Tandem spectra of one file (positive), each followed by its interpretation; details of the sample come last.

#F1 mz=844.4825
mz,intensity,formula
70.0655,55,C4H8N+
72.0812,32,C4H10N+
84.0446,9,C4H6NO+
84.0809,30,C5H10N+
86.0965,96,C5H12N+
102.0549,11,C4H8NO2+
110.0721,8,C5H8N3+
129.1021,20,C6H13N2O+
130.0863,10,C6H12NO2+
136.0757,6,C8H10NO+
147.1130,23,C6H15N2O2+
183.1125,8,C9H15N2O2+
200.1395,6,C9H18N3O2+
201.1234,100,C9H17N2O3+
202.9764,7,
226.0830,23,
228.1350,9,C10H18N3O3+
229.1176,40,C10H17N2O4+
244.0934,23,
260.1965,7,C12H26N3O3+
468.2393,7,
572.7253,7,
Interpretation: Likely formula C37H65N9O13 ([M+H]+, ion C37H66N9O13+). RT 151 s.

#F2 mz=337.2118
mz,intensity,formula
55.0548,13,C4H7+
70.0656,4,C4H8N+
72.0811,4,C4H10N+
83.0493,6,C5H7O+
84.0809,8,C5H10N+
86.0966,11,C5H12N+
101.0598,23,C5H9O2+
110.0713,4,
120.0809,26,C8H10N+
130.0868,4,C6H12NO2+
132.1020,4,C6H14NO2+
143.1180,3,C7H15N2O+
156.0771,4,
166.1226,5,C10H16NO+
177.1023,19,C10H13N2O+
178.1058,3,
205.0973,5,C11H13N2O2+
219.1496,28,C13H19N2O+
220.1524,4,
237.1604,12,C13H21N2O2+
320.1852,4,C18H26NO4+ loss of NH3
337.2119,100,precursor
Interpretation: Best ion formula, uncertain: C18H29N2O4+. RT 151 s.

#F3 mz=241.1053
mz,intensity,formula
81.0700,6,C6H9+
84.0811,6,
89.0599,6,C4H9O2+
95.0855,10,C7H11+
107.0493,100,C7H7O+
107.0857,7,C8H11+
108.0526,7,
109.1013,5,C8H13+
164.1070,10,
177.1277,6,
192.1028,15,
195.0998,9,C9H16NaO3+ loss of CH2O2
195.1226,6,
241.1052,48,precursor
Interpretation: Likely formula C10H18O5 ([M+Na]+, ion C10H18NaO5+). Another ion of the same compound would help confirm this. RT 151 s.

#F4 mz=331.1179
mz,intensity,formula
70.0657,5,
86.0966,5,
118.0864,5,
123.0442,13,C7H7O2+
149.0600,100,C9H9O2+
150.0635,8,
161.0597,6,C10H9O2+
165.0551,9,C9H9O3+
294.2433,5,
295.0964,8,C18H15O4+ loss of 2 H2O
312.2517,5,
313.1067,9,C18H17O5+ loss of H2O
Interpretation: Likely formula C18H18O6 ([M+H]+, ion C18H19O6+). RT 153 s.
Chance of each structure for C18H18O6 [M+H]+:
- 3,4-bis[(3,4-dihydroxyphenyl)methyl]oxolan-2-one, O=C1OCC(Cc2ccc(O)c(O)c2)C1Cc1ccc(O)c(O)c1 (13%)
- O=C1OCC(Cc2cc(O)cc(O)c2)C1Cc1cc(O)cc(O)c1 (in silico) (6%)
- none of these (81%)

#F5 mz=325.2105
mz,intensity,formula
70.0655,13,C4H8N+
82.0654,79,C5H8N+
84.0811,84,C5H10N+
86.0967,20,C5H12N+
97.0650,21,C6H9O+
98.0602,19,C5H8NO+
109.0649,11,C7H9O+
126.0912,28,C7H12NO+
130.0862,11,C6H12NO2+
208.1331,18,C12H18NO2+
219.1862,28,C14H23N2+
220.1700,100,C14H22NO+
221.1745,21,
237.1964,55,C14H25N2O+ loss of C3H4O3
238.2002,13,
278.1490,13,
279.2062,60,C16H27N2O2+ loss of CH2O2
280.2096,13,
283.2020,17,C15H27N2O3+ loss of C2H2O
289.1805,28,
307.1971,19,
325.2109,99,precursor
Interpretation: The ion is C17H29N2O4+. RT 154 s.

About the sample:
Organism: Mus musculus
Mass spectrometer: Q Exactive
Strain: C57BL/6N
Material: feces
Method: C18 UHPLC, Q Exactive, positive mode
Project: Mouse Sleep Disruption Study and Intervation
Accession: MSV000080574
